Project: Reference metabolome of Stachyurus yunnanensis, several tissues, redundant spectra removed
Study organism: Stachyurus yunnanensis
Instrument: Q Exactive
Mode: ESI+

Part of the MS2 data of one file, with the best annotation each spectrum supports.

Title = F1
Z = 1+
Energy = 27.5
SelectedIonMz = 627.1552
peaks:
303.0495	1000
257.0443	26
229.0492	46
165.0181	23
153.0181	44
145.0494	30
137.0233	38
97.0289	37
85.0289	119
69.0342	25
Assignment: [M+H]+, C27H30O17, O=c1c(OC2OC(CO)C(O)C(O)C2OC2OC(CO)C(O)C(O)C2O)c(-c2ccc(O)c(O)c2)oc2cc(O)cc(O)c12, Quercetin 3-O-sophoroside [level 2] Alternative with the same formula: O=c1c(OC2OC(CO)C(OC3OC(CO)C(O)C(O)C3O)C(O)C2O)c(-c2ccc(O)c(O)c2)oc2cc(O)cc(O)c12. Class: Flavonoids.
Annotated peaks: m/z 69.0342 C4H5O+; m/z 85.0289 C4H5O2+; m/z 97.0289 C5H5O2+; m/z 137.0233 C7H5O3+; m/z 145.0494 C6H9O4+; m/z 153.0181 C7H5O4+; m/z 165.0181 C8H5O4+; m/z 229.0492 C13H9O4+; m/z 257.0443 C14H9O5+; m/z 303.0495 C15H11O7+

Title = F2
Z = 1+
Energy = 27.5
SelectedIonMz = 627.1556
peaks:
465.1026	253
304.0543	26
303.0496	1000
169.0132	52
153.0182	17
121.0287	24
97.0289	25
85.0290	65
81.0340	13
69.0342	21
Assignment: Quercetin 3-O-sophoroside, O=c1c(OC2OC(CO)C(O)C(O)C2OC2OC(CO)C(O)C(O)C2O)c(-c2ccc(O)c(O)c2)oc2cc(O)cc(O)c12 or a close isomer (C27H30O17, [M+H]+). Class: Flavonoids. Estimated probability 0.94.
Annotated peaks: m/z 85.0290 C4H5O2+; m/z 169.0132 C7H5O5+; m/z 303.0496 C15H11O7+; m/z 465.1026 C21H21O12+
Ranked candidates for C27H30O17 [M+H]+: q-Gal-glu, O=c1c(OC2OC(CO)C(O)C(O)C2O)c(-c2ccc(O)c(O)c2)oc2cc(OC3OC(CO)C(O)C(O)C3O)cc(O)c12 (0.24); Quercetin 3-gentiobioside, O=c1c(OC2OC(COC3OC(CO)C(O)C(O)C3O)C(O)C(O)C2O)c(-c2ccc(O)c(O)c2)oc2cc(O)cc(O)c12 (0.07); Quercetin 3-O-sophoroside, O=c1c(OC2OC(CO)C(O)C(O)C2OC2OC(CO)C(O)C(O)C2O)c(-c2ccc(O)c(O)c2)oc2cc(O)cc(O)c12 (0.07); Quercetin-3,4'-O-di-beta-glucoside, O=c1c(OC2OC(CO)C(O)C(O)C2O)c(-c2ccc(OC3OC(CO)C(O)C(O)C3O)c(O)c2)oc2cc(O)cc(O)c12 (0.04); Quercetin 3-beta-laminaribioside, O=c1c(OC2OC(CO)C(O)C(OC3OC(CO)C(O)C(O)C3O)C2O)c(-c2ccc(O)c(O)c2)oc2cc(O)cc(O)c12 (0.04); other (0.54)

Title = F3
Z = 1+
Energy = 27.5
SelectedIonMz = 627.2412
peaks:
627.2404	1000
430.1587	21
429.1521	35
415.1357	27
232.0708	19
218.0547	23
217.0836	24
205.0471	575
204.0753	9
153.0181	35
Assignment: Ion C31H40NaO12+, likely [M+Na]+ of C31H40O12; structure open. Class: Dibenzylbutane lignans. Estimated probability 0.98.
Annotated peaks: m/z 153.0181 C7H5O4+; m/z 205.0471 C9H10NaO4+; m/z 217.0836 C11H14NaO3+; m/z 415.1357 C20H24NaO8+; m/z 429.1521 C21H26NaO8+; m/z 627.2404 C31H40NaO12+ precursor
Ranked candidates for C31H40O12 [M+Na]+: COc1cc(C(O)C(CO)Oc2c(OC)cc(C(O)C(CO)Oc3ccc(CCCO)cc3OC)cc2OC)ccc1O (in silico) (0.16); COc1cc(C(O)C(CO)Oc2ccc(C(O)C(CO)Oc3c(OC)cc(CCCO)cc3OC)cc2OC)ccc1O (0.15); other (0.69)

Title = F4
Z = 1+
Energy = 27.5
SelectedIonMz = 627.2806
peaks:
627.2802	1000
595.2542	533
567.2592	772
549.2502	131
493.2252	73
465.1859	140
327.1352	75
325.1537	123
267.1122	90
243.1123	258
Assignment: Ion C35H39N4O7+, likely [M+H]+ of C35H38N4O7; structure open. Class: Tetrapyrroles and derivatives. Estimated probability 0.98.
Annotated peaks: m/z 243.1123 C14H15N2O2+; m/z 267.1122 C16H15N2O2+; m/z 325.1537 C16H23NO6+•; m/z 327.1352 C18H19N2O4+; m/z 493.2252 C30H29N4O3+; m/z 549.2502 C33H33N4O4+ loss of C2H6O3; m/z 567.2592 C33H35N4O5+ loss of C2H4O2; m/z 595.2542 C34H35N4O6+ loss of CH4O; m/z 627.2802 C35H39N4O7+ precursor
Ranked candidates for C35H38N4O7 [M+H]+: C=CC1=C(C)C(=CC2=NC(=C3c4[nH]c(Cc5[nH]c(C=O)c(C)c5CC)c(C)c4C(=O)C3C(=O)OC)C(CCC(=O)O)C2C)NC1=O (0.11); other (0.89)

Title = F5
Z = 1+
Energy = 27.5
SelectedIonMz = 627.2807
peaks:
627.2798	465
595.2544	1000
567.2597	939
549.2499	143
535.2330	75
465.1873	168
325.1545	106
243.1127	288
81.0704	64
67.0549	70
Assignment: Ion C35H39N4O7+, likely [M+H]+ of C35H38N4O7; structure open. Class: Tetrapyrroles and derivatives. Estimated probability 0.97.
Annotated peaks: m/z 67.0549 C5H7+; m/z 81.0704 C6H9+; m/z 243.1127 C14H15N2O2+; m/z 325.1545 C19H21N2O3+; m/z 535.2330 C32H31N4O4+ loss of C3H8O3; m/z 549.2499 C33H33N4O4+ loss of C2H6O3; m/z 567.2597 C33H35N4O5+ loss of C2H4O2; m/z 595.2544 C34H35N4O6+ loss of CH4O; m/z 627.2798 C35H39N4O7+ precursor
Ranked candidates for C35H38N4O7 [M+H]+: C=CC1=C(C)C(=CC2=NC(=C3c4[nH]c(Cc5[nH]c(C=O)c(C)c5CC)c(C)c4C(=O)C3C(=O)OC)C(CCC(=O)O)C2C)NC1=O (0.11); other (0.89)

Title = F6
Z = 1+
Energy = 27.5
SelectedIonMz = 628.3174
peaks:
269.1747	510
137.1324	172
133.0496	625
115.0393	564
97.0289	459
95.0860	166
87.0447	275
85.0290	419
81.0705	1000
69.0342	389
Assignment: Ion C27H50NO15+, likely [M+NH4]+ of C27H46O15; structure open. Estimated probability 0.96.
Annotated peaks: m/z 69.0342 C4H5O+; m/z 81.0705 C6H9+; m/z 85.0290 C4H5O2+; m/z 87.0447 C4H7O2+; m/z 95.0860 C7H11+; m/z 97.0289 C5H5O2+; m/z 115.0393 C5H7O3+; m/z 133.0496 C5H9O4+; m/z 137.1324 C10H17+; m/z 269.1747 C15H25O4+

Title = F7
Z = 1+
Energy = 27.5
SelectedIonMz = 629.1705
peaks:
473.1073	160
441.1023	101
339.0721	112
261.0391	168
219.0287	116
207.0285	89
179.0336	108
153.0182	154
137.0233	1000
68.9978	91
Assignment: Ion C27H33O17+, likely [M+H]+ of C27H32O17; structure open. Estimated probability 0.96.
Annotated peaks: m/z 68.9978 C3HO2+; m/z 137.0233 C7H5O3+; m/z 153.0182 C7H5O4+; m/z 179.0336 C9H7O4+; m/z 207.0285 C10H7O5+; m/z 219.0287 C11H7O5+; m/z 261.0391 C13H9O6+; m/z 339.0721 C15H15O9+; m/z 441.1023 C19H21O12+

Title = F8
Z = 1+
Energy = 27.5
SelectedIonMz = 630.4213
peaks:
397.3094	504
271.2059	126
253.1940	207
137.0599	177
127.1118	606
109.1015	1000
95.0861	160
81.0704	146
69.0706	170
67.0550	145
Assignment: Ion C33H60NO10+, likely [M+NH4]+ of C33H56O10; structure open. Class: Steroids and steroid derivatives. Estimated probability 0.99.
Annotated peaks: m/z 67.0550 C5H7+; m/z 69.0706 C5H9+; m/z 81.0704 C6H9+; m/z 95.0861 C7H11+; m/z 109.1015 C8H13+; m/z 127.1118 C8H15O+; m/z 137.0599 C8H9O2+; m/z 271.2059 C19H27O+

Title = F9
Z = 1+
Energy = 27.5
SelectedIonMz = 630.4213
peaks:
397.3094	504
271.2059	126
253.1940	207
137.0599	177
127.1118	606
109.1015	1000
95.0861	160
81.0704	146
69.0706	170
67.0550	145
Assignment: Ion C33H60NO10+, likely [M+NH4]+ of C33H56O10; structure open. Class: Steroids and steroid derivatives. Estimated probability 0.99.
Annotated peaks: m/z 67.0550 C5H7+; m/z 69.0706 C5H9+; m/z 81.0704 C6H9+; m/z 95.0861 C7H11+; m/z 109.1015 C8H13+; m/z 127.1118 C8H15O+; m/z 137.0599 C8H9O2+; m/z 271.2059 C19H27O+

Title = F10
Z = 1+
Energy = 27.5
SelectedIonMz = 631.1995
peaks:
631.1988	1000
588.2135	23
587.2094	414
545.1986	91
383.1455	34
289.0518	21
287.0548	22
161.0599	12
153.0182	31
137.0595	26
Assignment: Ion C29H36NaO14+, likely [M+Na]+ of C29H36O14; structure open. Estimated probability 0.95.
Annotated peaks: m/z 137.0595 C8H9O2+; m/z 153.0182 C7H5O4+; m/z 287.0548 C15H11O6+; m/z 383.1455 C20H24NaO6+; m/z 545.1986 C26H34NaO11+ loss of C3H2O3; m/z 587.2094 C28H36NaO12+ loss of CO2; m/z 631.1988 C29H36NaO14+ precursor

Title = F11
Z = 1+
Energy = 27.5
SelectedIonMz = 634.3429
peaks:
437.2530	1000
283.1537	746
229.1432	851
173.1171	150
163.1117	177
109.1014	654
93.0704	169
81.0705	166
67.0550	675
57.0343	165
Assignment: Ion C30H52NO13+, likely [M+NH4]+ of C30H48O13; structure open. Estimated probability 0.99.
Annotated peaks: m/z 57.0343 C3H5O+; m/z 67.0550 C5H7+; m/z 81.0705 C6H9+; m/z 93.0704 C7H9+; m/z 109.1014 C8H13+; m/z 163.1117 C11H15O+; m/z 173.1171 C9H17O3+; m/z 229.1432 C12H21O4+; m/z 283.1537 C15H23O5+; m/z 437.2530 C24H37O7+

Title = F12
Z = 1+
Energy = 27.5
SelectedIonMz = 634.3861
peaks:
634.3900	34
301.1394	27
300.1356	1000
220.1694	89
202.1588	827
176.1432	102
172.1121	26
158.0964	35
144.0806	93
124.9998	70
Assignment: Best formula C35H56NO7P as [M+H]+; not identified further.
Annotated peaks: m/z 124.9998 C2H6O4P+; m/z 144.0806 C10H10N+; m/z 176.1432 C12H18N+; m/z 202.1588 C14H20N+; m/z 220.1694 C14H22NO+; m/z 300.1356 C14H23NO4P+; m/z 634.3900 C35H57NO7P+ precursor

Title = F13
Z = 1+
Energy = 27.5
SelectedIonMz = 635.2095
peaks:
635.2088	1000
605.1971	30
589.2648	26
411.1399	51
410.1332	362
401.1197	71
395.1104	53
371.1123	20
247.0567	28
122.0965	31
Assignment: Ion C32H36NaO12+, likely [M+Na]+ of C32H36O12; structure open. Estimated probability 0.97.
Annotated peaks: m/z 371.1123 C20H19O7+; m/z 395.1104 C20H20NaO7+; m/z 401.1197 C19H22NaO8+; m/z 410.1332 C21H23NaO7+•; m/z 635.2088 C32H36NaO12+ precursor
Ranked candidates for C32H36O12 [M+Na]+: COc1cc(C2OCC3C(c4cc(OC)c(OC(CO)C(=O)c5cc(OC)c(O)c(OC)c5)c(OC)c4)OCC23)ccc1O (in silico) (0.15); COc1cc(C2OCC3C(c4cc(OC)c(OC(CO)C(=O)c5ccc(OC)c(O)c5OC)c(OC)c4)OCC23)ccc1O (in silico) (0.03); other (0.82)

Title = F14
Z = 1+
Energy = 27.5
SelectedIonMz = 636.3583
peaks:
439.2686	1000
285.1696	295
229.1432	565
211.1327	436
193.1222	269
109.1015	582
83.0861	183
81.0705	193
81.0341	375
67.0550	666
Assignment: Ion C30H54NO13+, likely [M+NH4]+ of C30H50O13; structure open. Estimated probability 0.99.
Annotated peaks: m/z 67.0550 C5H7+; m/z 81.0341 C5H5O+; m/z 81.0705 C6H9+; m/z 83.0861 C6H11+; m/z 109.1015 C8H13+; m/z 193.1222 C12H17O2+; m/z 211.1327 C12H19O3+; m/z 229.1432 C12H21O4+; m/z 285.1696 C15H25O5+; m/z 439.2686 C24H39O7+

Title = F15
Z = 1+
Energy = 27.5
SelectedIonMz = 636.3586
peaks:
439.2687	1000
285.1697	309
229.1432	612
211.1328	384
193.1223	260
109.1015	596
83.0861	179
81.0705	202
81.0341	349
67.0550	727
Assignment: Ion C30H54NO13+, likely [M+NH4]+ of C30H50O13; structure open. Estimated probability 0.99.
Annotated peaks: m/z 67.0550 C5H7+; m/z 81.0341 C5H5O+; m/z 81.0705 C6H9+; m/z 83.0861 C6H11+; m/z 109.1015 C8H13+; m/z 193.1223 C12H17O2+; m/z 211.1328 C12H19O3+; m/z 229.1432 C12H21O4+; m/z 285.1697 C15H25O5+; m/z 439.2687 C24H39O7+

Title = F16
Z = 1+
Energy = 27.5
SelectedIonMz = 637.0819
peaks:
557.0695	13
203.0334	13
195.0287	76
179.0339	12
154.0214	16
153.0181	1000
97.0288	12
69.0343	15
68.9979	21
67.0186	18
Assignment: Ion formula C30H21O16+; adduct and structure open. Estimated probability 0.98.
Annotated peaks: m/z 153.0181 C7H5O4+; m/z 195.0287 C9H7O5+

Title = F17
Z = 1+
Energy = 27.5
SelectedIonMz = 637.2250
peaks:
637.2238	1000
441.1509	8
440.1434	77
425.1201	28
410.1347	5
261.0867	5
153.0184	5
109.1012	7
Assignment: Ion C32H38NaO12+, likely [M+Na]+ of C32H38O12; structure open. Class: Furanoid lignans. Estimated probability 0.97.
Annotated peaks: m/z 109.1012 C8H13+; m/z 153.0184 C7H5O4+; m/z 425.1201 C21H22NaO8+; m/z 440.1434 C22H25NaO8+•; m/z 441.1509 C22H26NaO8+; m/z 637.2238 C32H38NaO12+ precursor
Ranked candidates for C32H38O12 [M+Na]+: buddlenol C, COc1cc(C(O)C(CO)Oc2c(OC)cc(C3OCC4C(c5cc(OC)c(O)c(OC)c5)OCC34)cc2OC)ccc1O (0.43); COc1cc(C(O)C(OC)Oc2c(OC)cc(C3OCC4C(c5cc(OC)c(O)c(OC)c5)OCC34)cc2OC)ccc1O (0.11); COc1cc(C2OCC3C(c4cc(OC)c(OC(CO)C(O)c5cccc(O)c5OC)c(OC)c4)OCC23)cc(OC)c1O (0.07); COc1ccc(C(O)C(CO)Oc2c(OC)cc(C3OCC4C(c5cc(OC)c(O)c(OC)c5)OCC34)cc2OC)cc1O (0.07); COc1cc(C(O)C(CO)Oc2c(OC)cc(C3OC(c4cc(OC)c(O)c(OC)c4)C4COCC34)cc2OC)ccc1O (0.03); other (0.29)

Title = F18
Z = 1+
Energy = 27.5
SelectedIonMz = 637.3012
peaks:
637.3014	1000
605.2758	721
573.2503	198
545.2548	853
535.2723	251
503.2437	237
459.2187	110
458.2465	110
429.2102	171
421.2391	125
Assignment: Ion C37H41N4O6+, likely [M+H]+ of C37H40N4O6; structure open. Class: Tetrapyrroles and derivatives. Estimated probability 0.97.
Annotated peaks: m/z 429.2102 C31H27NO+•; m/z 535.2723 C33H35N4O3+; m/z 545.2548 C34H33N4O3+ loss of C3H8O3; m/z 573.2503 C35H33N4O4+ loss of C2H8O2; m/z 605.2758 C36H37N4O5+ loss of CH4O; m/z 637.3014 C37H41N4O6+ precursor
Ranked candidates for C37H40N4O6 [M+H]+: C=Cc1c(C)c2cc3[nH]c(cc4nc(c(CC(=O)OC)c5nc(cc1[nH]2)C(C)=C5C(=O)OC)C(CCC(=O)OC)C4C)c(C)c3C=C (0.23); other (0.77)

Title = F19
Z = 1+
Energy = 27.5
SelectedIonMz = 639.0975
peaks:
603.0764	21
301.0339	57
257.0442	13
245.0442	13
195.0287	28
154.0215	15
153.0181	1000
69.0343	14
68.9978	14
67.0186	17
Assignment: Ion formula C30H23O16+; adduct and structure open. Class: Flavonoids. Estimated probability 0.97.
Annotated peaks: m/z 153.0181 C7H5O4+; m/z 301.0339 C15H9O7+

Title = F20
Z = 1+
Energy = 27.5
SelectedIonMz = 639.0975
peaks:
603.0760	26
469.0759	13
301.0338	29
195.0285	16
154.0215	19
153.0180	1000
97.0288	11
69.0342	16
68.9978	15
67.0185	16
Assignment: Ion formula C30H23O16+; adduct and structure open. Class: Flavonoids. Estimated probability 0.97.
Annotated peaks: m/z 153.0180 C7H5O4+

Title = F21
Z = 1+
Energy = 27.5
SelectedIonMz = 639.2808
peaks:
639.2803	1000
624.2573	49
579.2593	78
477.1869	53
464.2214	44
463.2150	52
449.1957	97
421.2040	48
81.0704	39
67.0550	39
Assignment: Ion C36H39N4O7+, likely [M+H]+ of C36H38N4O7; structure open. Class: Tetrapyrroles and derivatives. Estimated probability 0.95.
Annotated peaks: m/z 67.0550 C5H7+; m/z 81.0704 C6H9+; m/z 449.1957 C27H29O6+; m/z 579.2593 C34H35N4O5+ loss of C2H4O2; m/z 624.2573 C35H36N4O7+•; m/z 639.2803 C36H39N4O7+ precursor

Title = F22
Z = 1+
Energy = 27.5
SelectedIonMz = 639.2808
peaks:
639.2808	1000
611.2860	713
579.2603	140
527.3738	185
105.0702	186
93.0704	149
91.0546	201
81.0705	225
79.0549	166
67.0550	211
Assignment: Ion C36H39N4O7+, likely [M+H]+ of C36H38N4O7; structure open. Estimated probability 0.93.
Annotated peaks: m/z 67.0550 C5H7+; m/z 79.0549 C6H7+; m/z 81.0705 C6H9+; m/z 91.0546 C7H7+; m/z 93.0704 C7H9+; m/z 105.0702 C8H9+; m/z 579.2603 C34H35N4O5+ loss of C2H4O2; m/z 611.2860 C35H39N4O6+ loss of CO; m/z 639.2808 C36H39N4O7+ precursor

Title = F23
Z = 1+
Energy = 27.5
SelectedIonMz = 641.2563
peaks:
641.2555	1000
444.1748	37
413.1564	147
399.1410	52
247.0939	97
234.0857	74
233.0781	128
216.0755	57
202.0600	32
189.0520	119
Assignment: Ion C32H42NaO12+, likely [M+Na]+ of C32H42O12; structure open. Class: Dibenzylbutane lignans. Estimated probability 0.99.
Annotated peaks: m/z 189.0520 C9H10NaO3+; m/z 202.0600 C10H11NaO3+•; m/z 216.0755 C11H13NaO3+•; m/z 233.0781 C11H14NaO4+; m/z 234.0857 C11H15NaO4+•; m/z 247.0939 C12H16NaO4+; m/z 399.1410 C20H24NaO7+; m/z 413.1564 C21H26NaO7+; m/z 444.1748 C22H29NaO8+•; m/z 641.2555 C32H42NaO12+ precursor

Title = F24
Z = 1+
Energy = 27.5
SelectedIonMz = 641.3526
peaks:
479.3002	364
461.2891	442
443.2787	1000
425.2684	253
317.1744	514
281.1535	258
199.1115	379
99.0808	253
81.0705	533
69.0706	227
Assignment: Level 3: related to the [M+H-H2O]+ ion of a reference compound, CC(C)(CCC(O)C(C)(O)C1CCC2(O)C3=CC(=O)C4CC(O)C(O)CC4(C)C3CCC12C)OC1OC(CO)C(O)C(O)C1O, with +O (+15.9949 Da). (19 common, 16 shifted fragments) Ion formula C33H53O12+. Likely change: an extra oxygen (hydroxylated or oxidized form). The formula is firmer than the structure.
Annotated peaks: m/z 69.0706 C5H9+; m/z 81.0705 C6H9+; m/z 99.0808 C6H11O+; m/z 199.1115 C14H15O+; m/z 281.1535 C19H21O2+; m/z 317.1744 C19H25O4+; m/z 443.2787 C27H39O5+; m/z 461.2891 C27H41O6+; m/z 479.3002 C27H43O7+

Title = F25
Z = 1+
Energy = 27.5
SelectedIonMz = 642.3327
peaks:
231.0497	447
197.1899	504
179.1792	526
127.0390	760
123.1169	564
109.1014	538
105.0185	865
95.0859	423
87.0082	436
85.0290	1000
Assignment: Ion C28H52NO15+, likely [M+NH4]+ of C28H48O15; structure open. Estimated probability 0.99.
Annotated peaks: m/z 85.0290 C4H5O2+; m/z 87.0082 C3H3O3+; m/z 95.0859 C7H11+; m/z 105.0185 C3H5O4+; m/z 109.1014 C8H13+; m/z 123.1169 C9H15+; m/z 127.0390 C6H7O3+; m/z 179.1792 C13H23+; m/z 197.1899 C13H25O+; m/z 231.0497 C9H11O7+

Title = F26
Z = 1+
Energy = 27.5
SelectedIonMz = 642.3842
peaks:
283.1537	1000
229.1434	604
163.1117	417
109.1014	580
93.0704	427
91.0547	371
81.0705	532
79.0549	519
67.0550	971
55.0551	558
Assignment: Ion C33H56NO11+, likely [M+NH4]+ of C33H52O11; structure open. Estimated probability 0.97.
Annotated peaks: m/z 55.0551 C4H7+; m/z 67.0550 C5H7+; m/z 79.0549 C6H7+; m/z 81.0705 C6H9+; m/z 91.0547 C7H7+; m/z 93.0704 C7H9+; m/z 109.1014 C8H13+; m/z 163.1117 C11H15O+; m/z 229.1434 C12H21O4+; m/z 283.1537 C15H23O5+

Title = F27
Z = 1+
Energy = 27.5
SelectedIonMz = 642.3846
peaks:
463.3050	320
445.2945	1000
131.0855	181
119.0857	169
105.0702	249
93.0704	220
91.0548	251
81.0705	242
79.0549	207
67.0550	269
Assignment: Ion C33H56NO11+, likely [M+NH4]+ of C33H52O11; structure open. Estimated probability 0.93.
Annotated peaks: m/z 67.0550 C5H7+; m/z 79.0549 C6H7+; m/z 81.0705 C6H9+; m/z 91.0548 C7H7+; m/z 93.0704 C7H9+; m/z 105.0702 C8H9+; m/z 119.0857 C9H11+; m/z 131.0855 C10H11+; m/z 445.2945 C27H41O5+; m/z 463.3050 C27H43O6+

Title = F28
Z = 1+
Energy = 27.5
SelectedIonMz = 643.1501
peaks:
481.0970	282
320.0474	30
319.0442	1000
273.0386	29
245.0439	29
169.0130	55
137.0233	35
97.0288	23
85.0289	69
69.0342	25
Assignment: [M+H]+ of C27H30O18; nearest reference O=c1c(OC2OC(CO)C(O)C(O)C2O)c(-c2cc(O)c(O)c(OC3OC(CO)C(O)C(O)C3O)c2)oc2cc(O)cc(O)c12, or a close isomer.
Annotated peaks: m/z 97.0288 C5H5O2+; m/z 319.0442 C15H11O8+; m/z 481.0970 C21H21O13+

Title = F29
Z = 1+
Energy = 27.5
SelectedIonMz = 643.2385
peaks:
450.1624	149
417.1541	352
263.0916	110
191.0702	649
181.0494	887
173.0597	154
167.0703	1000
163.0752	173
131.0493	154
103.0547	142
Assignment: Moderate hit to HDPP-syringaresinol, COc1cc(C(=O)C(CO)Oc2c(OC)cc(C3OCC4C(c5cc(OC)c(O)c(OC)c5)OCC34)cc2OC)cc(OC)c1O; C33H38O13 as [M+H]+. The formula is firmer than the structure.
Annotated peaks: m/z 103.0547 C8H7+; m/z 131.0493 C9H7O+; m/z 163.0752 C10H11O2+; m/z 167.0703 C9H11O3+; m/z 173.0597 C11H9O2+; m/z 181.0494 C9H9O4+; m/z 191.0702 C11H11O3+; m/z 263.0916 C14H15O5+; m/z 417.1541 C22H25O8+

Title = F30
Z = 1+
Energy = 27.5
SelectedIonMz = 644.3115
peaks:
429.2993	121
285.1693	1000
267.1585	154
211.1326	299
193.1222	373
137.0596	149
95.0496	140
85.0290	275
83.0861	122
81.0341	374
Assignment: Ion C27H50NO16+, likely [M+NH4]+ of C27H46O16; structure open. Estimated probability 0.96.
Annotated peaks: m/z 81.0341 C5H5O+; m/z 83.0861 C6H11+; m/z 85.0290 C4H5O2+; m/z 95.0496 C6H7O+; m/z 137.0596 C8H9O2+; m/z 193.1222 C12H17O2+; m/z 211.1326 C12H19O3+; m/z 267.1585 C15H23O4+; m/z 285.1693 C15H25O5+

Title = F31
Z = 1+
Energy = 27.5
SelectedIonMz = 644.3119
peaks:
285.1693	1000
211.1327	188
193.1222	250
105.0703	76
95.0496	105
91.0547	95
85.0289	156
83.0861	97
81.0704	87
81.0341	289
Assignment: Ion C27H50NO16+, likely [M+NH4]+ of C27H46O16; structure open. Estimated probability 0.99.
Annotated peaks: m/z 81.0341 C5H5O+; m/z 81.0704 C6H9+; m/z 83.0861 C6H11+; m/z 85.0289 C4H5O2+; m/z 91.0547 C7H7+; m/z 95.0496 C6H7O+; m/z 105.0703 C8H9+; m/z 193.1222 C12H17O2+; m/z 211.1327 C12H19O3+; m/z 285.1693 C15H25O5+

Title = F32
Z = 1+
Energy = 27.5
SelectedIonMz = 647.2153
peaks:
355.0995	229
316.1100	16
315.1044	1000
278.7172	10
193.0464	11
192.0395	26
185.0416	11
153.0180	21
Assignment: Ion C26H40NaO17+, likely [M+Na]+ of C26H40O17; structure open. Class: Organooxygen compounds. Estimated probability 0.96.
Annotated peaks: m/z 315.1044 C12H20NaO8+; m/z 355.0995 C14H20NaO9+

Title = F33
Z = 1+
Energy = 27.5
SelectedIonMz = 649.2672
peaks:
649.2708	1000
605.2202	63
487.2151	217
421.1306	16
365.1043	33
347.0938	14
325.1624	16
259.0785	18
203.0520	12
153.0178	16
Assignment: Ion C27H46NaO16+, likely [M+Na]+ of C27H46O16; structure open. Estimated probability 0.95.
Annotated peaks: m/z 153.0178 C7H5O4+; m/z 203.0520 C6H12NaO6+; m/z 259.0785 C9H16NaO7+; m/z 325.1624 C15H26NaO6+; m/z 421.1306 C15H26NaO12+; m/z 487.2151 C21H36NaO11+; m/z 649.2708 C27H46NaO16+ precursor

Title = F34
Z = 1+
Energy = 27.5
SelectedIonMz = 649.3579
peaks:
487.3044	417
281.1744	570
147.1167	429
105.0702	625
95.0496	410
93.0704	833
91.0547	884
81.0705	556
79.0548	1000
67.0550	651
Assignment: Ion formula C35H53O11+; adduct and structure open. Estimated probability 0.94.
Annotated peaks: m/z 67.0550 C5H7+; m/z 79.0548 C6H7+; m/z 81.0705 C6H9+; m/z 91.0547 C7H7+; m/z 93.0704 C7H9+; m/z 95.0496 C6H7O+; m/z 105.0702 C8H9+; m/z 147.1167 C11H15+; m/z 281.1744 C16H25O4+; m/z 487.3044 C29H43O6+

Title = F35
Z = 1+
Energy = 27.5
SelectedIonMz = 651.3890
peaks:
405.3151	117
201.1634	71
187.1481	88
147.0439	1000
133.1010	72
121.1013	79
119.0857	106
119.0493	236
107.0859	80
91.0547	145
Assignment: Ion C39H55O8+, likely [M+H]+ of C39H54O8; structure open. Estimated probability 0.98.
Annotated peaks: m/z 91.0547 C7H7+; m/z 107.0859 C8H11+; m/z 119.0493 C8H7O+; m/z 119.0857 C9H11+; m/z 121.1013 C9H13+; m/z 133.1010 C10H13+; m/z 147.0439 C9H7O2+; m/z 187.1481 C14H19+; m/z 201.1634 C15H21+; m/z 405.3151 C29H41O+

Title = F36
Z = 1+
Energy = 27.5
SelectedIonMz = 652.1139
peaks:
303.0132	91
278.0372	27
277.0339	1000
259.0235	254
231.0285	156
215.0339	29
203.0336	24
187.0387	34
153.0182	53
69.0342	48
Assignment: Ion C27H26NO18+, likely [M+NH4]+ of C27H22O18; structure open. Class: Tannins. Estimated probability 1.00.
Annotated peaks: m/z 69.0342 C4H5O+; m/z 153.0182 C7H5O4+; m/z 231.0285 C12H7O5+; m/z 259.0235 C13H7O6+; m/z 277.0339 C13H9O7+

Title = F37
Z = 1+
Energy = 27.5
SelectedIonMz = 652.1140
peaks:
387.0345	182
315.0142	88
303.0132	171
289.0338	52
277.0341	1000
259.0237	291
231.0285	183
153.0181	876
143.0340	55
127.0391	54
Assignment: Ion C27H26NO18+, likely [M+NH4]+ of C27H22O18; structure open. Estimated probability 0.96.
Annotated peaks: m/z 127.0391 C6H7O3+; m/z 143.0340 C6H7O4+; m/z 153.0181 C7H5O4+; m/z 231.0285 C12H7O5+; m/z 259.0237 C13H7O6+; m/z 277.0341 C13H9O7+; m/z 289.0338 C14H9O7+; m/z 387.0345 C18H11O10+

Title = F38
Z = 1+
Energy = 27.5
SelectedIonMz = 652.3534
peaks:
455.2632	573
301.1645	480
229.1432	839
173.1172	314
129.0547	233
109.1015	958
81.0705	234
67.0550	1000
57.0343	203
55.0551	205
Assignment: Ion C30H54NO14+, likely [M+NH4]+ of C30H50O14; structure open. Estimated probability 0.96.
Annotated peaks: m/z 55.0551 C4H7+; m/z 57.0343 C3H5O+; m/z 67.0550 C5H7+; m/z 81.0705 C6H9+; m/z 109.1015 C8H13+; m/z 129.0547 C6H9O3+; m/z 173.1172 C9H17O3+; m/z 229.1432 C12H21O4+; m/z 301.1645 C15H25O6+; m/z 455.2632 C24H39O8+
